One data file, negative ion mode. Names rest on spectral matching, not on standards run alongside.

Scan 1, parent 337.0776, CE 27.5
337.0776 = 1000 [precursor]
113.9959 = 233 [C4H2O4-•]
277.0563 = 208 [C10H13O9- (C2H4O2 lost)]
174.0169 = 194 [C6H6O6-•]
85.0296 = 122 [C4H5O2-]
175.0246 = 121
115.0039 = 119 [C4H3O4-]
71.0138 = 113 [C3H3O2-]
87.0088 = 97 [C3H3O3-]
113.0245 = 85 [C5H5O3-]
59.0138 = 78 [C2H3O2-]
101.0246 = 78 [C4H5O3-]
111.0089 = 77 [C5H3O3-]
157.0142 = 69 [C6H5O5- (C6H12O6 lost)]
129.0195 = 67 [C5H5O4-]
127.0038 = 65 [C5H3O4-]
99.0087 = 61 [C4H3O3-]
68.9982 = 40 [C3HO2-]
Interpretation: ascorbyl glucoside, C12H18O11, [M-H]-, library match (level 2). SMILES O=C1OC(C(O)CO)C(O)=C1OC1OC(CO)C(O)C(O)C1O Stereochemistry is not determined.

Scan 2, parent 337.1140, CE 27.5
113.0609 = 1000 [C6H9O2-]
59.0138 = 637 [C2H3O2-]
157.0506 = 620 [C7H9O4- (C6H12O6 lost)]
71.0139 = 392 [C3H3O2-]
89.0244 = 324 [C3H5O3-]
85.0295 = 260 [C4H5O2-]
87.0088 = 214 [C3H3O3-]
101.0245 = 206 [C4H5O3-]
111.0087 = 172 [C5H3O3-]
129.0194 = 148 [C5H5O4-]
113.0244 = 130 [C5H5O3-]
163.0399 = 123 [C9H7O3- (C4H14O7 lost)]
119.0350 = 115 [C4H7O4-]
72.9932 = 111 [C2HO3-]
74.9910 = 101
119.0500 = 100 [C8H7O-]
179.0565 = 100 [C6H11O6- (C7H10O4 lost)]
87.0452 = 89 [C4H7O2-]
Interpretation: Composition C13H21O10-; not identified further. Likely class: Fatty Acyls. Estimated probability 1.00.

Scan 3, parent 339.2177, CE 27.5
171.1028 = 1000 [C9H15O3- (C10H16O2 lost)]
321.2068 = 353
152.0843 = 223 [C9H12O2-•]
167.1080 = 85 [C10H15O2- (C9H16O3 lost)]
97.0296 = 78 [C5H5O2-]
289.1808 = 71 [C18H25O3- (CH6O2 lost)]
59.0136 = 64 [C2H3O2-]
322.2104 = 60
172.1060 = 55
183.0119 = 38
321.1711 = 31
339.2192 = 29 [precursor]
151.0765 = 28
61.9883 = 27
135.0299 = 27
237.1464 = 19
153.0877 = 18
113.0610 = 17
Interpretation: C19H31O5-; most likely C19H32O5 as [M-H]-. No structure assigned. Likely class: Fatty Acyls. Estimated probability 0.95.

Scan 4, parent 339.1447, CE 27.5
59.0138 = 1000 [C2H3O2-]
135.0298 = 282 [C4H7O5-]
103.0037 = 238 [C3H3O4-]
72.9929 = 215 [C2HO3-]
233.0965 = 172
295.0974 = 112
147.0452 = 104 [C9H7O2- (C8H16O5 lost)]
161.1334 = 59 [C12H17- (C5H6O7 lost)]
96.9928 = 56 [C4HO3-]
229.0755 = 53
59.9225 = 49
135.8994 = 48
258.8341 = 47
164.8474 = 46
Interpretation: Composition C17H23O7-; not identified further. Estimated probability 0.94.

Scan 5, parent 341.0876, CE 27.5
133.0660 = 1000 [C9H9O-]
59.0138 = 990 [C2H3O2-]
221.0454 = 802 [C11H9O5- (C4H8O4 lost)]
89.0244 = 674 [C3H5O3-]
71.0138 = 648 [C3H3O2-]
175.0763 = 428 [C11H11O2- (C4H6O7 lost)]
87.0087 = 365 [C3H3O3-]
177.0558 = 344 [C10H9O3- (C5H8O6 lost)]
147.0454 = 285 [C9H7O2- (C6H10O7 lost)]
160.0530 = 283 [C10H8O2-•]
101.0244 = 280 [C4H5O3-]
341.0885 = 256 [precursor]
179.0560 = 247 [C6H11O6- (C9H6O3 lost)]
119.0350 = 236 [C4H7O4-]
135.0452 = 211 [C8H7O2-]
119.0502 = 198 [C8H7O-]
161.0246 = 186 [C9H5O3- (C6H12O6 lost)]
93.0345 = 183 [C6H5O-]
Interpretation: Composition C15H17O9-; not identified further. Estimated probability 1.00.

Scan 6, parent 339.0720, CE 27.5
177.0193 = 1000 [C9H5O4- (C6H10O5 lost)]
133.0296 = 73 [C8H5O2-]
339.0724 = 66 [precursor]
178.0227 = 51
105.0347 = 38 [C7H5O-]
59.0137 = 18
89.0397 = 17 [C7H5-]
176.0106 = 13
149.0244 = 10 [C8H5O3- (C7H10O6 lost)]
Interpretation: [M-H]-, C15H16O9, O=c1ccc2cc(OC3OC(CO)C(O)C(O)C3O)c(O)cc2o1, Esculin [level 2] The spectrum does not separate it from Cichoriin (O=c1ccc2cc(O)c(OC3OC(CO)C(O)C(O)C3O)cc2o1).

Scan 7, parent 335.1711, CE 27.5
217.1444 = 1000 [C11H21O4- (C4H6O4 lost)]
335.1712 = 149 [precursor]
127.1129 = 132 [C8H15O-]
218.1476 = 69
210.0408 = 35
57.0345 = 33
166.0509 = 31
171.1026 = 27
59.0138 = 24
169.1234 = 17
199.1335 = 16
71.0137 = 10
Interpretation: Tentative composition C15H27O8-. Estimated probability 0.74.

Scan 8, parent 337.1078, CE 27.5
307.0612 = 1000 [C18H11O5- (C2H6 lost)]
279.0662 = 916 [C17H11O4- (C3H6O lost)]
337.1082 = 583 [precursor]
322.0844 = 560 [C19H14O5-•]
291.0661 = 347 [C18H11O4- (C2H6O lost)]
306.0898 = 311 [C19H14O4-•]
321.0775 = 156 [C19H13O5- (CH4 lost)]
251.0712 = 130 [C16H11O3- (C4H6O2 lost)]
235.0763 = 123 [C16H11O2- (C4H6O3 lost)]
292.0731 = 97
307.0948 = 97
59.0138 = 91 [C2H3O2-]
308.0661 = 82
294.0888 = 81
323.0888 = 81
69.9010 = 72
280.0697 = 65
263.0702 = 62
Interpretation: C20H17O5-; most likely C20H18O5 as [M-H]-. No structure assigned. Estimated probability 0.99.

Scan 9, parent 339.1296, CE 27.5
117.0558 = 1000 [C5H9O3-]
59.0138 = 850 [C2H3O2-]
113.0244 = 150 [C5H5O3-]
71.0137 = 122 [C3H3O2-]
101.0244 = 113 [C4H5O3-]
177.0189 = 75 [C9H5O4- (C4H18O6 lost)]
73.0294 = 64 [C3H5O2-]
135.0300 = 61 [C4H7O5-]
119.0349 = 57 [C4H7O4-]
89.0244 = 53 [C3H5O3-]
181.0719 = 42 [C6H13O6- (C7H10O4 lost)]
85.0295 = 37
87.0088 = 33
161.0452 = 33
72.9931 = 30
83.0138 = 29
118.0593 = 26
159.0673 = 23
Interpretation: Composition C13H23O10-; not identified further. Estimated probability 0.93.

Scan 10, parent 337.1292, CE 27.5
295.1186 = 1000 [C15H19O6- (C2H2O lost)]
249.1132 = 402 [C14H17O4- (C3H4O3 lost)]
277.1082 = 395 [C15H17O5- (C2H4O2 lost)]
72.9931 = 351 [C2HO3-]
205.0868 = 335 [C12H13O3- (C5H8O4 lost)]
163.1129 = 269 [C11H15O- (C6H6O6 lost)]
337.1300 = 267 [precursor]
59.0138 = 201 [C2H3O2-]
233.1179 = 136
113.0610 = 113 [C6H9O2-]
296.1214 = 98
189.1289 = 76 [C13H17O- (C4H4O6 lost)]
71.0138 = 57 [C3H3O2-]
107.0506 = 53 [C7H7O-]
119.0504 = 47 [C8H7O-]
135.0818 = 43 [C9H11O-]
250.1164 = 41
259.0966 = 36
Interpretation: Composition C17H21O7-; not identified further. Estimated probability 1.00.

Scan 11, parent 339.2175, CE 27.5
171.1028 = 1000 [C9H15O3- (C10H16O2 lost)]
321.2068 = 467 [C19H29O4- (H2O lost)]
71.0502 = 351 [C4H7O-]
59.0139 = 125 [C2H3O2-]
69.9608 = 80
172.1059 = 71
322.2086 = 62
167.1075 = 49 [C10H15O2- (C9H16O3 lost)]
249.1502 = 45 [C15H21O3- (C4H10O2 lost)]
71.0139 = 42 [C3H3O2-]
151.1131 = 40 [C10H15O- (C9H16O4 lost)]
72.9933 = 39
57.0345 = 38
61.9883 = 37
339.2150 = 37 [precursor]
321.1711 = 35
306.1812 = 33
81.0343 = 31
Interpretation: C19H31O5-; most likely C19H32O5 as [M-H]-. No structure assigned. Likely class: Fatty Acyls. Estimated probability 0.97.

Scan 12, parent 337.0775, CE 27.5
337.0775 = 1000 [precursor]
277.0563 = 225 [C10H13O9- (C2H4O2 lost)]
113.9958 = 194 [C4H2O4-•]
174.0169 = 169 [C6H6O6-•]
85.0295 = 127 [C4H5O2-]
113.0246 = 87 [C5H5O3-]
87.0088 = 84 [C3H3O3-]
59.0137 = 76 [C2H3O2-]
115.0037 = 75 [C4H3O4-]
71.0138 = 74 [C3H3O2-]
111.0088 = 68 [C5H3O3-]
129.0197 = 66 [C5H5O4-]
157.0142 = 61 [C6H5O5- (C6H12O6 lost)]
99.0087 = 60 [C4H3O3-]
69.9669 = 44
101.0241 = 43 [C4H5O3-]
127.0035 = 40 [C5H3O4-]
305.0511 = 40
Interpretation: C12H18O11, seen as [M-H]-. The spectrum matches ascorbyl glucoside, O=C1OC(C(O)CO)C(O)=C1OC1OC(CO)C(O)C(O)C1O (MSI level 2). No standard was run, so an isomer is possible. (Lipids and lipid-like molecules > Fatty Acyls).

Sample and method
Organism listed for the study: Euonymus alatus
Acquired on: Q Exactive
Study: Reference metabolome of Euonymus alatus, several tissues, redundant spectra removed
